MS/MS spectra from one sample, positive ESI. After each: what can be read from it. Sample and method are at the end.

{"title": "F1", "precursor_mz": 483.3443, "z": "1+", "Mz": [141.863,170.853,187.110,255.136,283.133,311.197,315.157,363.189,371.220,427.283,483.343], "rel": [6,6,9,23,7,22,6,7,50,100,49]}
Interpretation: Ion formula C31H47O4+; adduct and structure open. Observed at 691 s.
Peak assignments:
- 483.343 precursor
- 427.283 C27H39O4+
- 371.220 C23H31O4+
- 315.157 C19H23O4+
- 283.133 C18H19O3+
- 255.136 C17H19O2+
- 187.110 C13H15O+

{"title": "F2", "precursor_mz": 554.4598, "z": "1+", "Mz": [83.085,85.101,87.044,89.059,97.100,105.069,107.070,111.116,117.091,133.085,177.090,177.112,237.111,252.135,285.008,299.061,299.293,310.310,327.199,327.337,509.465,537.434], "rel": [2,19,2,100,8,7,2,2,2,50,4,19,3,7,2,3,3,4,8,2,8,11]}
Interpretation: Ion C29H64NO8+, likely [M+NH4]+ of C29H60O8; structure open. Observed at 693 s.
Peak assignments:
- 537.434 C29H61O8+
- 327.199 C14H31O8+
- 177.090 C11H13O2+
- 105.069 C8H9+
- 97.100 C7H13+
- 85.101 C6H13+
Candidates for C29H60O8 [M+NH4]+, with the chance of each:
- CCCCCCCCCCCCCCCOCCOCCOCCOCCOCCOCCOCCO: 48%
- something else: 52%

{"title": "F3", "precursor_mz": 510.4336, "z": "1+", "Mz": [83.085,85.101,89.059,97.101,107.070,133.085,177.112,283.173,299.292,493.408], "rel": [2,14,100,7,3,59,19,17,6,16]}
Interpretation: Ion C27H60NO7+, likely [M+NH4]+ of C27H56O7; structure open. Observed at 693 s.
Peak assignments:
- 493.408 C27H57O7+
- 283.173 C12H27O7+
- 97.101 C7H13+
- 85.101 C6H13+
Candidates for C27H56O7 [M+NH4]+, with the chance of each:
- CCCCCCCCCCCCCCCOCCOCCOCCOCCOCCOCCO: 50%
- something else: 50%

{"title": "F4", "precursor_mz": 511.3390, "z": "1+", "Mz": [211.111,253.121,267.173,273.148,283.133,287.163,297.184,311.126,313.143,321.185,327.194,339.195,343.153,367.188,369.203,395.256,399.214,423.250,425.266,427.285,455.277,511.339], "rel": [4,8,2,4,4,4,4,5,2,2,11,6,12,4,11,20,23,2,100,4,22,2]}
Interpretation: Ion formula C32H47O5+; adduct and structure open. Observed at 696 s.
Peak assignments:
- 511.339 precursor
- 455.277 C28H39O5+
- 425.266 C27H37O4+
- 399.214 C24H31O5+
- 395.256 C26H35O3+
- 369.203 C23H29O4+
- 367.188 C23H27O4+
- 343.153 C20H23O5+
- 339.195 C22H27O3+
- 327.194 C21H27O3+
- 311.126 C19H19O4+
- 297.184 C20H25O2+
- 287.163 C18H23O3+
- 283.133 C18H19O3+
- 273.148 C17H21O3+
- 253.121 C17H17O2+
- 211.111 C15H15O+

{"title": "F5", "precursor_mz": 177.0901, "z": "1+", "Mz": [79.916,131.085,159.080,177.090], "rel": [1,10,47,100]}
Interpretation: Ion C11H13O2+, likely [M+H]+ of C11H12O2; structure open. Observed at 699 s.
Peak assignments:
- 177.090 precursor
- 159.080 C11H11O+
- 131.085 C10H11+
Candidates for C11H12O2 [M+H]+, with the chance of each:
- 3-propan-2-yl-3H-2-benzofuran-1-one, CC(C)C1OC(=O)c2ccccc21: 15%
- 3-propyl-3H-2-benzofuran-1-one, CCCC1OC(=O)c2ccccc21: 8%
- 3,4-dimethyl-3,4-dihydroisochromen-1-one, CC1OC(=O)c2ccccc2C1C: 6%
- 3-(4-ethylphenyl)prop-2-enoic acid, CCc1ccc(C=CC(=O)O)cc1: 4%
- something else: 67%

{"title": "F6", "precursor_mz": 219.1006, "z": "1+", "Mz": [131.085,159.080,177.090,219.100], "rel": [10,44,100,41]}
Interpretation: Ion C13H15O3+, likely [M+H]+ of C13H14O3; structure open. Observed at 700 s.
Peak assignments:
- 219.100 precursor
- 177.090 C11H13O2+
- 159.080 C11H11O+
- 131.085 C10H11+
Candidates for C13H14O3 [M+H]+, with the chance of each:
- Bitalin a, C=C(CO)C1Cc2cc(C(C)=O)ccc2O1: 28%
- CC(=O)c1ccc2c(c1)OC(C)(C)C1OC21: 7%
- CC(=O)Oc1ccc(O)c2c1C1CCC2C1: 5%
- De-O-methylacetovanillochromene, CC(=O)c1cc(O)c2c(c1)C=CC(C)(C)O2: 3%
- something else: 57%

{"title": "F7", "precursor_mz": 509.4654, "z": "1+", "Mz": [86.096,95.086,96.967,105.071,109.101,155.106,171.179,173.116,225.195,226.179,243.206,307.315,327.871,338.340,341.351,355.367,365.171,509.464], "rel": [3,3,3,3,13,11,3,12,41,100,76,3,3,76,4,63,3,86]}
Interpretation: Tentative composition C31H61N2O3+. Observed at 706 s.
Peak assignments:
- 509.464 precursor
- 355.367 C22H47N2O+
- 338.340 C22H44NO+
- 243.206 C13H27N2O2+
- 226.179 C13H24NO2+
- 225.195 C13H25N2O+
- 173.116 C9H17O3+
- 155.106 C9H15O2+
- 109.101 C8H13+

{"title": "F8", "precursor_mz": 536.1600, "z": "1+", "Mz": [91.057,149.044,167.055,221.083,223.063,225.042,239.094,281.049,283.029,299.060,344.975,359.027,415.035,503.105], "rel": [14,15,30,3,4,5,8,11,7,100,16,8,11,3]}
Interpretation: Unassigned. Observed at 718 s.

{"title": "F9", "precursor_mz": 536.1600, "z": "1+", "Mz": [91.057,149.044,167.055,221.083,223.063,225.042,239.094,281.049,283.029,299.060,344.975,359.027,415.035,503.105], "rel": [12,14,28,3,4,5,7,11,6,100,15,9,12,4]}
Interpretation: No annotation. Observed at 724 s.

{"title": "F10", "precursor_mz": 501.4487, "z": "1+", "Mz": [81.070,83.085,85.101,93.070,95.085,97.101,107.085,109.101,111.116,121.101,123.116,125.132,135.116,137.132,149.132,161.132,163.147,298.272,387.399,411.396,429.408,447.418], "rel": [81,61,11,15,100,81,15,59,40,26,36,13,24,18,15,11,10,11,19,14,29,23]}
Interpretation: Ion C30H61O5+, likely [M+H]+ of C30H60O5; structure open. Observed at 728 s.
Peak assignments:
- 447.418 C30H55O2+
- 429.408 C30H53O+
- 411.396 C30H51+
- 387.399 C28H51+
- 163.147 C12H19+
- 161.132 C12H17+
- 149.132 C11H17+
- 137.132 C10H17+
- 135.116 C10H15+
- 125.132 C9H17+
- 123.116 C9H15+
- 121.101 C9H13+
- 111.116 C8H15+
- 109.101 C8H13+
- 107.085 C8H11+
- 97.101 C7H13+
- 95.085 C7H11+
- 93.070 C7H9+
- 85.101 C6H13+
- 83.085 C6H11+
- 81.070 C6H9+
Candidates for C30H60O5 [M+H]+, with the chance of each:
- 15,28,30-trihydroxytriacontanoic acid, O=C(O)CCCCCCCCCCCCCC(O)CCCCCCCCCCCCC(O)CCO: 6%
- 2-[2,2,3,3-tetrakis(2-hydroxyethyl)cycloicosyl]ethanol, OCCC1CCCCCCCCCCCCCCCCCC(CCO)(CCO)C1(CCO)CCO: 4%
- something else: 90%

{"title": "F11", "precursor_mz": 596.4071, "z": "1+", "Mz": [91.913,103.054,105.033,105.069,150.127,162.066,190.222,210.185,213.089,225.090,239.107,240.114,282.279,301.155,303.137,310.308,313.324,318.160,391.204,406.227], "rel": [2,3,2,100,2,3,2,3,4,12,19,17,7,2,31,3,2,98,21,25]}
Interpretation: Unassigned. Observed at 729 s.

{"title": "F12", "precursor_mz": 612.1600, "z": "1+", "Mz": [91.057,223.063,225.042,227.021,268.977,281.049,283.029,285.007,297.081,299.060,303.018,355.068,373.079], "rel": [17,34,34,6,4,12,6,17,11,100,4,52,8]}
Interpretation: Unassigned. Observed at 741 s.

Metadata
Source given for the study: environmental samples
Acquired on: Q Exactive
Method: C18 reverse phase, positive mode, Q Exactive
Extract: solid phase extraction (PPL), methanol
Material: soil dissolved organic matter
Setting: Amazon rain-forest soil
Project: Soil DOM
Repository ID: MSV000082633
